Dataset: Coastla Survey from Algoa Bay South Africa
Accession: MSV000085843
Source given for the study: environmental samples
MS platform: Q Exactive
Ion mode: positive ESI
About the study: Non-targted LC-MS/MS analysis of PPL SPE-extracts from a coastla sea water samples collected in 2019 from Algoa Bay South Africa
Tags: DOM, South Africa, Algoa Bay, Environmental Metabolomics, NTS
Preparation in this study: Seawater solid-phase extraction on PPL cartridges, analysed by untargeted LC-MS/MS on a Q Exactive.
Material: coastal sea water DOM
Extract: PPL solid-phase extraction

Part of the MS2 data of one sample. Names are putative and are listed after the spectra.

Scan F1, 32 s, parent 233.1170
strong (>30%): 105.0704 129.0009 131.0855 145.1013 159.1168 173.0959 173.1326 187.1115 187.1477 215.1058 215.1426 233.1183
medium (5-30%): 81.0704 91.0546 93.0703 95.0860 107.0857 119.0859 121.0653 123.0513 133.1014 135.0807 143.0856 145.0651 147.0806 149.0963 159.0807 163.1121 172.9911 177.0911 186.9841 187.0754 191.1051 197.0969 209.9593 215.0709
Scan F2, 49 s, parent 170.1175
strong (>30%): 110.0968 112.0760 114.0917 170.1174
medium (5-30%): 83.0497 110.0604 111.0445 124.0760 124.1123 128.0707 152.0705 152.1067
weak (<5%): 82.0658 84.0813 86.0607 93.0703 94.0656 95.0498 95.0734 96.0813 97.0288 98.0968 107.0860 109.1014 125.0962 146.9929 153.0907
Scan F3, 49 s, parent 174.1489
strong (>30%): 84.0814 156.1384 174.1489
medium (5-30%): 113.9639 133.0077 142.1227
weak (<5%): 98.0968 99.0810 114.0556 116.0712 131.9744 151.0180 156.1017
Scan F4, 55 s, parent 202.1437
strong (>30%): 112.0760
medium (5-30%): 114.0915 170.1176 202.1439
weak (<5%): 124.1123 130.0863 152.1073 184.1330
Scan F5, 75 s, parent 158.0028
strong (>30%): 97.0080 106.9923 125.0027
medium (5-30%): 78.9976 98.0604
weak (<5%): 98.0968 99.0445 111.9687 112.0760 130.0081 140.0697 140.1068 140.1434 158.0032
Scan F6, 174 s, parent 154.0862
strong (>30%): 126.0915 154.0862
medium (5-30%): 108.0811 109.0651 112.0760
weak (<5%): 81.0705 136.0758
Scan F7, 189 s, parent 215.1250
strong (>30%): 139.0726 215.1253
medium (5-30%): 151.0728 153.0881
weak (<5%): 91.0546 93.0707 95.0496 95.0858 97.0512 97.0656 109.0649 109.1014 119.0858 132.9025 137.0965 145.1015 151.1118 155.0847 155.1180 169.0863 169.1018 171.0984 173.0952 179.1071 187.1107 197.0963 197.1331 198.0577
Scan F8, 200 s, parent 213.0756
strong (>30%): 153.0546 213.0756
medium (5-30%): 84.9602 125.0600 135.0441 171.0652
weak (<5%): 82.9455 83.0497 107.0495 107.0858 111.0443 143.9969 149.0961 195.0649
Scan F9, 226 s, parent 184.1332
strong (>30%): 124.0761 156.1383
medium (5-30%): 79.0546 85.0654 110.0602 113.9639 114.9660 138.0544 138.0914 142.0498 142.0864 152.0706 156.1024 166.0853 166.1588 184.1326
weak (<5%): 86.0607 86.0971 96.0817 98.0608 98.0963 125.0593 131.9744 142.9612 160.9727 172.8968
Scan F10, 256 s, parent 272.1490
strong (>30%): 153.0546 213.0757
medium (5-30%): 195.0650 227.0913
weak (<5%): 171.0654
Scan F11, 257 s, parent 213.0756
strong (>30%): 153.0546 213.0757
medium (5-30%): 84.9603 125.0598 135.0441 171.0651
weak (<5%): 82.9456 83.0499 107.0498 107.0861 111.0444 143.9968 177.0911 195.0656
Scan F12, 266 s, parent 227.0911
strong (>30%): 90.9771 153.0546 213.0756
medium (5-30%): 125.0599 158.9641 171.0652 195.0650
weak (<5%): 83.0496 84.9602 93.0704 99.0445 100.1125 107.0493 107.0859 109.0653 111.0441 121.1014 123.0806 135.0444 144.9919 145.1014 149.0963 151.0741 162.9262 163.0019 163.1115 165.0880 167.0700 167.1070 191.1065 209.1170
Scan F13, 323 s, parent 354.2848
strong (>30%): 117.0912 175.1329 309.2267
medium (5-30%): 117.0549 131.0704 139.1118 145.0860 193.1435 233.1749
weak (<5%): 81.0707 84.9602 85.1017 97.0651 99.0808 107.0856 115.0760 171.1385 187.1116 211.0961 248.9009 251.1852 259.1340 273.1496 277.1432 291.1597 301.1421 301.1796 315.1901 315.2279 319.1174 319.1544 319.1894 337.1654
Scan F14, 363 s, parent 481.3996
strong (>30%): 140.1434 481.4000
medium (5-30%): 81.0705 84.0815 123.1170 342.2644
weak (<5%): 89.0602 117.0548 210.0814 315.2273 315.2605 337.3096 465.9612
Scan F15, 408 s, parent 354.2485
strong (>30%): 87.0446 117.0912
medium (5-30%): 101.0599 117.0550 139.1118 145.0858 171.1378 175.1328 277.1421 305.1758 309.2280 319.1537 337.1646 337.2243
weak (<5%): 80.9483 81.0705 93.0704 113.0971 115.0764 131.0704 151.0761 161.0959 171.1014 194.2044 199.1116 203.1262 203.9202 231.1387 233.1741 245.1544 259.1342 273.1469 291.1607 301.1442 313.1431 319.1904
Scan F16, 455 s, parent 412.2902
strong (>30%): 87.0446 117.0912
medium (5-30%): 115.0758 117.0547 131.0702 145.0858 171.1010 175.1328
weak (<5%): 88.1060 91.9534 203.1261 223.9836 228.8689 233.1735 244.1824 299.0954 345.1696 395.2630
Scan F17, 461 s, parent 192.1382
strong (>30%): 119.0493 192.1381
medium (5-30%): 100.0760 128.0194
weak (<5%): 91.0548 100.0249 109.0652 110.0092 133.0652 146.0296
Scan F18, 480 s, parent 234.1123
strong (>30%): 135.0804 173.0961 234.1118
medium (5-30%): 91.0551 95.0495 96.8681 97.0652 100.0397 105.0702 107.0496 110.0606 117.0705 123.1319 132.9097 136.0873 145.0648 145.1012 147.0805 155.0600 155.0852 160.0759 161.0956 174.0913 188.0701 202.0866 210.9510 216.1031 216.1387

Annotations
F1 (233.1170): The ion is C14H17O3+.
Annotated peaks: m/z 81.0704 C6H9+ | m/z 91.0546 C7H7+ | m/z 93.0703 C7H9+ | m/z 95.0860 C7H11+ | m/z 105.0704 C8H9+ | m/z 107.0857 C8H11+ | m/z 119.0859 C9H11+ | m/z 121.0653 C8H9O+ | m/z 131.0855 C10H11+ | m/z 133.1014 C10H13+ | m/z 135.0807 C9H11O+ | m/z 143.0856 C11H11+ | m/z 145.0651 C10H9O+ | m/z 145.1013 C11H13+ | m/z 147.0806 C10H11O+ | m/z 149.0963 C10H13O+ | m/z 159.0807 C11H11O+ | m/z 159.1168 C12H15+ | m/z 163.1121 C11H15O+ | m/z 173.0959 C12H13O+ | m/z 177.0911 C11H13O2+ | m/z 187.0754 C12H11O2+ | m/z 187.1115 C13H15O+ | m/z 197.0969 C14H13O+ | m/z 233.1183 C14H17O3+ precursor
F2 (170.1175): Ion C9H16NO2+, likely [M+H]+ of C9H15NO2; structure open. Estimated probability 0.87.
Annotated peaks: m/z 83.0497 C5H7O+ | m/z 84.0813 C5H10N+ | m/z 86.0607 C4H8NO+ | m/z 107.0860 C8H11+ | m/z 110.0604 C6H8NO+ | m/z 110.0968 C7H12N+ | m/z 111.0445 C6H7O2+ | m/z 112.0760 C6H10NO+ | m/z 114.0917 C6H12NO+ | m/z 124.0760 C7H10NO+ | m/z 124.1123 C8H14N+ | m/z 128.0707 C6H10NO2+ | m/z 152.1067 C9H14NO+ | m/z 170.1174 C9H16NO2+ precursor
F3 (174.1489): Ion C9H20NO2+, likely [M+H]+ of C9H19NO2; structure open.
Annotated peaks: m/z 84.0814 C5H10N+ | m/z 98.0968 C6H12N+ | m/z 142.1227 C8H16NO+ | m/z 156.1384 C9H18NO+ | m/z 174.1489 C9H20NO2+ precursor
F4 (202.1437): Ion C10H20NO3+, likely [M+H]+ of C10H19NO3; structure open.
Annotated peaks: m/z 112.0760 C6H10NO+ | m/z 114.0915 C6H12NO+ | m/z 170.1176 C9H16NO2+ | m/z 184.1330 C10H18NO2+ | m/z 202.1439 C10H20NO3+ precursor
F5 (158.0028): Unknown.
F6 (154.0862): The ion is C8H12NO2+. Estimated probability 1.00.
Annotated peaks: m/z 81.0705 C6H9+ | m/z 108.0811 C7H10N+ | m/z 109.0651 C7H9O+ | m/z 112.0760 C6H10NO+ | m/z 126.0915 C7H12NO+ | m/z 154.0862 C8H12NO2+ precursor
F7 (215.1250): Ion C7H15N6O2+, likely [M+H]+ of C7H14N6O2; structure open. Estimated probability 0.95.
Candidates for C7H14N6O2 [M+H]+, with the chance of each: 2-N,2-N-bis(methoxymethyl)-1,3,5-triazine-2,4,6-triamine, COCN(COC)c1nc(N)nc(N)n1: 0.30 | 2-N,4-N-bis(methoxymethyl)-1,3,5-triazine-2,4,6-triamine, COCNc1nc(N)nc(NCOC)n1: 0.30 | other: 0.40
F8 (213.0756): Ion C10H13O5+, likely [M+H]+ of C10H12O5; structure open.
Candidates for C10H12O5 [M+H]+, with the chance of each: Asperlin, CC(=O)OC1C=CC(=O)OC1C1OC1C: 0.24 | (5-oxo-4,10-dioxatricyclo[5.2.1.02,6]decan-8-yl) acetate, CC(=O)OC1CC2OC1C1C(=O)OCC21: 0.04 | CC(=O)OC1CC2OC(=O)CC2C1C=O: 0.03 | other: 0.69
Annotated peaks: m/z 111.0443 C6H7O2+ | m/z 125.0600 C7H9O2+ | m/z 135.0441 C8H7O2+ | m/z 153.0546 C8H9O3+ | m/z 171.0652 C8H11O4+ | m/z 195.0649 C10H11O4+ | m/z 213.0756 C10H13O5+ precursor
F9 (184.1332): The ion is C10H18NO2+.
Annotated peaks: m/z 79.0546 C6H7+ | m/z 85.0654 C5H9O+ | m/z 98.0608 C5H8NO+ | m/z 110.0602 C6H8NO+ | m/z 124.0761 C7H10NO+ | m/z 138.0914 C8H12NO+ | m/z 142.0864 C7H12NO2+ | m/z 156.1024 C8H14NO2+ | m/z 156.1383 C9H18NO+ | m/z 184.1326 C10H18NO2+ precursor
F10 (272.1490): The ion is C13H22NO5+.
Annotated peaks: m/z 153.0546 C8H9O3+ | m/z 171.0654 C8H11O4+ | m/z 195.0650 C10H11O4+ | m/z 213.0757 C10H13O5+ | m/z 227.0913 C11H15O5+
F11 (213.0756): The ion is C10H13O5+. May be an in-source fragment of F10.
Annotated peaks: m/z 111.0444 C6H7O2+ | m/z 125.0598 C7H9O2+ | m/z 135.0441 C8H7O2+ | m/z 153.0546 C8H9O3+ | m/z 171.0651 C8H11O4+ | m/z 195.0656 C10H11O4+ | m/z 213.0757 C10H13O5+ precursor
F12 (227.0911): Ion C11H15O5+, likely [M+H]+ of C11H14O5; structure open. Estimated probability 0.94.
Candidates for C11H14O5 [M+H]+, with the chance of each: COC(=O)C(C(C)=O)=C1C(=O)OCC1(C)C: 0.06 | dimethyl 2,3-dimethyl-5-oxocyclopentene-1,3-dicarboxylate, COC(=O)C1=C(C)C(C)(C(=O)OC)CC1=O: 0.04 | other: 0.90
Annotated peaks: m/z 111.0441 C6H7O2+ | m/z 123.0806 C8H11O+ | m/z 125.0599 C7H9O2+ | m/z 149.0963 C10H13O+ | m/z 153.0546 C8H9O3+ | m/z 171.0652 C8H11O4+ | m/z 195.0650 C10H11O4+ | m/z 213.0756 C10H13O5+
F13 (354.2848): Ion C17H40NO6+, likely [M+NH4]+ of C17H36O6; structure open. Class: Organooxygen compounds. Estimated probability 0.94.
Candidates for C17H36O6 [M+NH4]+, with the chance of each: CCOCC(C)OCC(C)OCC(C)OCC(C)OCC(C)O: 0.43 | CCOC(C)COC(C)COC(C)COC(C)COC(C)CO: 0.11 | CCOCCCOCCCOCCCOCCCOCCCO (in silico): 0.03 | other: 0.43
Annotated peaks: m/z 117.0549 C5H9O3+ | m/z 117.0912 C6H13O2+ | m/z 131.0704 C6H11O3+ | m/z 139.1118 C9H15O+ | m/z 145.0860 C7H13O3+ | m/z 171.1385 C10H19O2+ | m/z 175.1329 C9H19O3+ | m/z 193.1435 C9H21O4+ | m/z 251.1852 C12H27O5+
F14 (481.3996): [M+H]+ of C28H52N2O4. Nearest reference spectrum Bis(2,2,6,6-tetramethyl-4-piperidyl)sebacate, CC1(C)CC(OC(=O)CCCCCCCCC(=O)OC2CC(C)(C)NC(C)(C)C2)CC(C)(C)N1; the fit is partial, so an isomer is as likely. Class: Fatty Acyls.
Annotated peaks: m/z 81.0705 C6H9+ | m/z 84.0815 C5H10N+ | m/z 123.1170 C9H15+ | m/z 140.1434 C9H18N+ | m/z 342.2644 C19H36NO4+ | m/z 481.4000 C28H53N2O4+ precursor
F15 (354.2485): Ion C16H36NO7+, likely [M+NH4]+ of C16H32O7; structure open.
Annotated peaks: m/z 87.0446 C4H7O2+ | m/z 101.0599 C5H9O2+ | m/z 117.0550 C5H9O3+ | m/z 117.0912 C6H13O2+ | m/z 131.0704 C6H11O3+ | m/z 139.1118 C9H15O+ | m/z 145.0858 C7H13O3+ | m/z 171.1014 C9H15O3+ | m/z 171.1378 C10H19O2+ | m/z 175.1328 C9H19O3+ | m/z 309.2280 C15H33O6+
F16 (412.2902): Ion C19H42NO8+, likely [M+NH4]+ of C19H38O8; structure open.
Candidates for C19H38O8 [M+NH4]+, with the chance of each: CC(O)COC(C)COC(C)COC(C)COC(C)COC(C)COC=O (in silico): 0.14 | CC(COC(C)COC(C)COC(C)COC(C)COC(C)CO)OC=O (in silico): 0.06 | other: 0.80
Annotated peaks: m/z 87.0446 C4H7O2+ | m/z 115.0758 C6H11O2+ | m/z 117.0547 C5H9O3+ | m/z 117.0912 C6H13O2+ | m/z 131.0702 C6H11O3+ | m/z 145.0858 C7H13O3+ | m/z 175.1328 C9H19O3+
F17 (192.1382): The ion is C12H18NO+. Class: Benzene and substituted derivatives.
Annotated peaks: m/z 91.0548 C7H7+ | m/z 100.0760 C5H10NO+ | m/z 119.0493 C8H7O+ | m/z 192.1381 C12H18NO+ precursor
F18 (234.1123): Ion C13H16NO3+, likely [M+H]+ of C13H15NO3; structure open. Class: Phenol ethers. Estimated probability 0.93.
Annotated peaks: m/z 91.0551 C7H7+ | m/z 95.0495 C6H7O+ | m/z 97.0652 C6H9O+ | m/z 100.0397 C4H6NO2+ | m/z 105.0702 C8H9+ | m/z 107.0496 C7H7O+ | m/z 110.0606 C6H8NO+ | m/z 117.0705 C9H9+ | m/z 135.0804 C9H11O+ | m/z 145.0648 C10H9O+ | m/z 145.1012 C11H13+ | m/z 147.0805 C10H11O+ | m/z 155.0852 C12H11+ | m/z 160.0759 C10H10NO+ | m/z 161.0956 C11H13O+ | m/z 173.0961 C12H13O+ | m/z 174.0913 C11H12NO+ | m/z 202.0866 C12H12NO2+ | m/z 216.1031 C13H14NO2+ | m/z 234.1118 C13H16NO3+ precursor
